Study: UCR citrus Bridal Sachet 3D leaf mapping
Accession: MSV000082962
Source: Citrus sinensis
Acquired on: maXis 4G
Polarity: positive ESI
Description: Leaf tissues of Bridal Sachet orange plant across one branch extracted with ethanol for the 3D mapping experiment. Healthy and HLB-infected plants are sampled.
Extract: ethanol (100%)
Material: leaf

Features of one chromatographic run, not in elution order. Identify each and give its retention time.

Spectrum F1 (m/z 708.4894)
{"mz_array": [89.0597, 121.0657, 133.0860, 149.0976, 221.1357, 233.1895, 234.1952, 275.2381, 277.2171, 278.2218, 620.8737, 691.4633, 692.4686, 708.4902], "intensity_array": [97, 50, 219, 28, 40, 190, 28, 31, 170, 32, 28, 185, 114, 999], "ann": ["C4H9O2+", "C8H9O+", "C6H13O3+", "", "C10H21O5+", "", "", "C19H31O+", "C18H29O2+", "", "", "C36H67O12+", "", "C36H70NO12+ (precursor)"]}
Identity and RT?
C36H70NO12+; most likely C36H66O12 as [M+NH4]+. No structure assigned. Retention 8.7 min.
Ranked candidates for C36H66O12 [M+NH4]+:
- Octoxynol-11, CC(C)(C)CC(C)(C)c1ccc(OCCOCCOCCOCCOCCOCCOCCOCCOCCOCCOCCO)cc1, p=0.51
- CCCCCCCCc1ccc(OCCOCCOCCOCCOCCOCCOCCOCCOCCOCCOCCO)cc1, p=0.11
- none of these, p=0.38

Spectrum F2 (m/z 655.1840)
{"mz_array": [85.0280, 147.0656, 183.1204, 188.9987, 207.0641, 208.8872, 332.0519, 347.0783, 348.0870, 462.4831, 511.1383, 585.1573, 595.2154, 628.6652], "intensity_array": [167, 60, 81, 76, 68, 60, 107, 999, 94, 65, 71, 92, 65, 68], "ann": ["C4H5O2+", "C6H11O4+", "", "", "C11H11O4+", "", "", "C10H19O13+", "", "", "C23H27O13+", "", "", ""]}
Which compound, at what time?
Composition C29H35O17+; not identified further. Class: Flavonoids. Retention 2.7 min.

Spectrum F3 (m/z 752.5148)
{"mz_array": [87.0436, 89.0585, 121.0646, 131.0670, 133.0844, 147.0776, 177.1104, 221.1381, 233.1889, 234.1926, 277.2119, 735.4929, 736.4968, 752.5167], "intensity_array": [36, 99, 24, 36, 62, 51, 70, 25, 247, 36, 127, 176, 66, 999], "ann": ["C4H7O2+", "C4H9O2+", "C8H9O+", "", "C6H13O3+", "", "", "C10H21O5+", "", "", "", "C38H71O13+", "", "C38H74NO13+ (precursor)"]}
Which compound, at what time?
C38H74NO13+; most likely C38H70O13 as [M+NH4]+. No structure assigned. Retention 11.4 min.
Ranked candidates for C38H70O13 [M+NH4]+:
- CC(C)(C)CC(C)(C)c1ccc(OCCOCCOCCOCCOCCOCCOCCOCCOCCOCCOCCOCCO)cc1, p=0.14
- CCCCCCCCc1ccc(OCCOCCOCCOCCOCCOCCOCCOCCOCCOCCOCCOCCO)cc1, p=0.14
- none of these, p=0.72

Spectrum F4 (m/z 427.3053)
{"mz_array": [87.0437, 89.0619, 90.9746, 122.0599, 133.0835, 144.0764, 177.1105, 197.1043, 210.1197, 227.1320, 233.1937, 271.1608, 315.1805, 427.3110], "intensity_array": [180, 158, 116, 98, 98, 161, 188, 128, 124, 105, 150, 105, 999, 285], "ann": ["C4H7O2+", "", "", "", "", "", "", "", "", "", "", "", "C16H27O6+", ""]}
What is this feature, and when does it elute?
Composition C24H43O6+; not identified further. This ion alone may not settle the call. Retention 11.6 min.

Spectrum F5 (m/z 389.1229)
{"mz_array": [169.0142, 197.0056, 244.0784, 326.0315, 331.0731, 339.0813, 341.0665, 343.0432, 356.0859, 359.0766, 360.0786, 373.0903, 374.0970, 389.1227], "intensity_array": [26, 51, 29, 26, 23, 29, 113, 34, 45, 231, 57, 43, 61, 999], "ann": ["", "C8H5O6+", "", "", "", "", "C18H13O7+", "", "", "C18H15O8+", "", "C19H17O8+", "", "C20H21O8+ (precursor)"]}
Which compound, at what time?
[M+H]+ of C20H20O8: 5-Demethylnobiletin, COc1ccc(-c2cc(=O)c3c(O)c(OC)c(OC)c(OC)c3o2)cc1OC, or an isomer much like it. Class: Flavonoids. Retention 6.0 min.
Ranked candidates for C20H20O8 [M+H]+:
- 5-Demethylnobiletin, COc1ccc(-c2cc(=O)c3c(O)c(OC)c(OC)c(OC)c3o2)cc1OC, p=0.40
- UNII-8YB4C23QVN, COc1ccc(-c2cc(=O)c3c(OC)c(OC)c(O)c(OC)c3o2)cc1OC, p=0.07
- none of these, p=0.53

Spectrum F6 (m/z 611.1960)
{"mz_array": [85.0277, 129.0542, 147.0649, 153.0187, 177.0547, 301.0711, 303.0863, 304.0897, 431.1336, 449.1453, 463.1235, 464.1271, 465.1378, 609.1832], "intensity_array": [106, 114, 92, 165, 83, 432, 999, 193, 75, 68, 285, 76, 157, 112], "ann": ["C4H5O2+", "C6H9O3+", "", "C7H5O4+", "C10H9O3+", "C16H13O6+", "C16H15O6+", "", "C22H23O9+", "C22H25O10+", "", "", "C22H25O11+", ""]}
Identity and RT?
Level 3: C28H34O15 | [M+H]+ | Hesperidin or isomer | COc1ccc(C2CC(=O)c3c(O)cc(OC4OC(COC5OC(C)C(O)C(O)C5O)C(O)C(O)C4O)cc3O2)cc1O Could also be Neohesperidin (COc1ccc(C2CC(=O)c3c(O)cc(OC4OC(CO)C(O)C(O)C4OC4OC(C)C(O)C(O)C4O)cc3O2)cc1O). Belongs to Phenylpropanoids and polyketides > Flavonoids. Retention 2.7 min.

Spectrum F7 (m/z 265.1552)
{"mz_array": [85.0272, 89.1037, 117.0373, 145.0275, 147.0528, 149.0597, 177.0145, 177.0538, 179.0542, 237.0499, 239.0155, 265.1535], "intensity_array": [58, 103, 79, 266, 30, 69, 60, 999, 43, 79, 39, 300], "ann": ["C4H5O2+", "", "", "C9H5O2+", "", "C9H9O2+ (*C=Cc1ccc(O)c(OC)c1)", "", "C10H9O3+ feruloyl acylium", "", "", "", "C14H21N2O3+ (precursor)"]}
What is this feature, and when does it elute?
[M+H]+ of C14H20N2O3: Feruloylputrescine, COc1cc(C=CC(=O)NCCCCN)ccc1O. Class: Cinnamic acids and derivatives. Retention 1.5 min.
Ranked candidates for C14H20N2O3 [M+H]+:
- Feruloylputrescine, COc1cc(C=CC(=O)NCCCCN)ccc1O, p=0.95
- none of these, p=0.05

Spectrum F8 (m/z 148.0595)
{"mz_array": [84.0223, 84.0439, 102.0534, 116.9868, 129.0164, 130.0160, 130.0494, 130.0893, 148.0609], "intensity_array": [43, 699, 457, 63, 31, 39, 788, 44, 999], "ann": ["", "C4H6NO+", "C4H8NO2+", "", "", "", "C5H8NO3+", "", "C5H10NO4+ (precursor)"]}
Which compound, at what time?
[M+H]+ of C5H9NO4: glutamic acid, NC(CCC(=O)O)C(=O)O. Class: Carboxylic acids and derivatives. Retention 0.3 min.
Ranked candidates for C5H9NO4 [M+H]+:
- glutamic acid, NC(CCC(=O)O)C(=O)O, p=0.91
- none of these, p=0.09

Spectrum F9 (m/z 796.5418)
{"mz_array": [89.0578, 121.0668, 133.0860, 147.0812, 150.1024, 165.0888, 233.1917, 243.1205, 277.2160, 321.2378, 779.5144, 780.5124, 794.5761, 796.5407], "intensity_array": [94, 28, 100, 52, 29, 46, 114, 39, 124, 29, 128, 71, 36, 999], "ann": ["", "", "C6H13O3+", "C10H11O+", "", "C10H13O2+", "", "C12H19O5+", "C18H29O2+", "", "C40H75O14+", "C39H74NO14+", "", ""]}
Which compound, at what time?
Composition C40H78NO14+; not identified further. Retention 12.1 min.

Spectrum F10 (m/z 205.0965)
{"mz_array": [104.0033, 118.0654, 130.0660, 132.0800, 133.9760, 143.0724, 146.0600, 149.0726, 159.0900, 160.0966, 187.1361, 188.0697, 189.0735, 205.0957], "intensity_array": [53, 189, 60, 98, 51, 87, 255, 73, 111, 64, 73, 999, 127, 122], "ann": ["", "C8H8N+", "C9H8N+", "C9H10N+", "", "", "C9H8NO+", "", "C10H11N2+", "", "", "C11H10NO2+", "", "C11H13N2O2+ (precursor)"]}
What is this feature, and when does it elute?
Formula C11H12N2O2, ion [M+H]+. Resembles Tryptophan (NC(Cc1c[nH]c2ccccc12)C(=O)O) but not peak for peak; possibly an isomer. Ambiguous: O=C(O)CNCc1c[nH]c2ccccc12 fits too. (Indoles and derivatives). Retention 1.2 min.

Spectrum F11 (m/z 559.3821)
{"mz_array": [89.0592, 90.0643, 121.0625, 133.0856, 177.1107, 191.1088, 221.1354, 233.1895, 234.1932, 277.2173, 321.2432, 447.2571, 448.2658, 559.3803], "intensity_array": [122, 104, 165, 568, 284, 119, 111, 357, 106, 296, 121, 390, 101, 999], "ann": ["C4H9O2+", "", "", "C6H13O3+", "", "", "C10H21O5+", "", "", "C18H29O2+", "C20H33O3+", "C22H39O9+", "", "C30H55O9+ (precursor)"]}
Which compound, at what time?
C30H55O9+; most likely C30H54O9 as [M+H]+. No structure assigned. Retention 7.6 min.
Ranked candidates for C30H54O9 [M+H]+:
- Anapoe-X-114, CC(C)(C)CC(C)(C)c1ccc(OCCOCCOCCOCCOCCOCCOCCOCCO)cc1, p=0.46
- none of these, p=0.54

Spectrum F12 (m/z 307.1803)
{"mz_array": [131.0815, 146.1098, 147.0546, 161.1323, 162.1377, 305.1508, 307.1805], "intensity_array": [21, 57, 99, 449, 72, 15, 999], "ann": ["", "", "C8H7N2O+ (*Oc1ncnc2ccccc12)", "C12H17+ (*CCc1ccc(C(C)(C)C)cc1)", "", "", "C20H23N2O+ (precursor)"]}
What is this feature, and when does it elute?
Putatively Fenazaquin (C20H22N2O, [M+H]+): CC(C)(C)c1ccc(CCOc2ncnc3ccccc23)cc1. Compound class: Organoheterocyclic compounds / Diazanaphthalenes. Retention 8.3 min.

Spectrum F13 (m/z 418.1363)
{"mz_array": [85.0286, 97.0276, 105.0181, 127.0382, 145.0488, 153.0546, 154.0548, 159.0281, 177.0397, 225.0390, 231.0492, 249.0620, 255.0138, 293.1357], "intensity_array": [213, 393, 620, 185, 999, 333, 250, 236, 236, 157, 351, 240, 166, 157], "ann": ["C4H5O2+", "C5H5O2+", "C3H5O4+", "C6H7O3+", "C6H9O4+", "C8H9O3+", "", "C6H7O5+", "C6H9O6+", "C10H9O6+", "C9H11O7+", "", "C10H7O8+", "C16H21O5+"]}
What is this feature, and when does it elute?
Composition C17H24NO11+; not identified further. Class: Organooxygen compounds. Retention 2.5 min.

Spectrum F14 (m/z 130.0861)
{"mz_array": [84.0813, 106.0077, 117.9627, 130.0852], "intensity_array": [607, 172, 113, 999], "ann": ["C5H10N+", "", "", "C6H12NO2+ (precursor)"]}
Annotation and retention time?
C6H12NO2+; most likely C6H11NO2 as [M+H]+. No structure assigned. Retention 0.3 min.
Ranked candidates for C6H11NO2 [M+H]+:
- cycloleucine, NC1(C(=O)O)CCCC1, p=0.11
- none of these, p=0.89

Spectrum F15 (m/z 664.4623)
{"mz_array": [89.0608, 121.0651, 133.0868, 147.0808, 165.0917, 209.1161, 233.1904, 259.2107, 277.2165, 278.2187, 535.3258, 647.4358, 648.4374, 664.4620], "intensity_array": [82, 89, 148, 57, 38, 39, 176, 42, 147, 38, 28, 125, 89, 999], "ann": ["C4H9O2+", "C8H9O+", "C6H13O3+", "C10H11O+", "C10H13O2+", "C12H17O3+", "", "", "C18H29O2+", "", "", "C34H63O11+", "", "C34H66NO11+ (precursor)"]}
What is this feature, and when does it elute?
Composition C34H66NO11+; not identified further. Class: Benzene and substituted derivatives. Retention 8.6 min.

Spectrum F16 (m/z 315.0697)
{"mz_array": [105.0339, 106.0351, 147.0269, 149.0085, 149.0592, 165.0420, 235.9597, 279.0026, 315.0669], "intensity_array": [999, 87, 171, 51, 138, 54, 54, 45, 126], "ann": ["C7H5O+", "", "C5H7O5+", "C4H5O6+", "C9H9O2+", "", "", "", "C13H15O9+ (precursor)"]}
Which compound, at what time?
Composition C13H15O9+; not identified further. This ion alone may not settle the call. Retention 1.1 min.

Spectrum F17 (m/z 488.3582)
{"mz_array": [89.0610, 121.0659, 133.0883, 147.0811, 165.0901, 177.1121, 233.1921, 234.1897, 277.2145, 359.2031, 360.2126, 471.3345, 472.3315, 488.3572], "intensity_array": [216, 88, 288, 64, 161, 78, 105, 58, 260, 412, 72, 955, 244, 999], "ann": ["", "", "", "C10H11O+", "C10H13O2+", "", "", "", "", "C18H31O7+", "", "C26H47O7+", "", "C26H50NO7+ (precursor)"]}
Identity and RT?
Composition C26H50NO7+; not identified further. Class: Benzene and substituted derivatives. Retention 8.7 min.

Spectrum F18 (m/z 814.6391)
{"mz_array": [147.0813, 165.0926, 233.1891, 277.2169, 283.2629, 284.2641, 327.2865, 625.3912, 711.4235, 757.4619, 758.4772, 814.6377], "intensity_array": [30, 37, 52, 54, 999, 120, 40, 33, 32, 52, 34, 432], "ann": ["", "", "", "C18H29O2+", "C18H35O2+", "", "C20H39O3+", "", "", "", "", "C46H88NO10+ (precursor)"]}
Identity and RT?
C46H88NO10+; most likely C46H84O10 as [M+NH4]+. No structure assigned. Retention 13.6 min.
Ranked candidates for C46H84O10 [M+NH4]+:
- CCCCCCCCCCCCCCCC(=O)OCCOCCOCCOCCOCCOCCOCCOCCOc1ccc(CCCCCCCC)cc1, p=0.45
- none of these, p=0.55

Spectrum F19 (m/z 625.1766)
{"mz_array": [85.0296, 86.0308, 153.0309, 219.1746, 229.0411, 233.0372, 302.0236, 317.0652, 318.0632, 434.1118, 479.1230, 536.8864, 544.9517, 622.0284], "intensity_array": [126, 52, 61, 52, 50, 47, 50, 999, 149, 61, 76, 47, 50, 157], "ann": ["C4H5O2+", "", "", "C15H23O+", "", "", "", "C16H13O7+", "", "", "", "", "", ""]}
Annotation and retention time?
Composition C28H33O16+; not identified further. Class: Flavonoids. Retention 2.7 min.
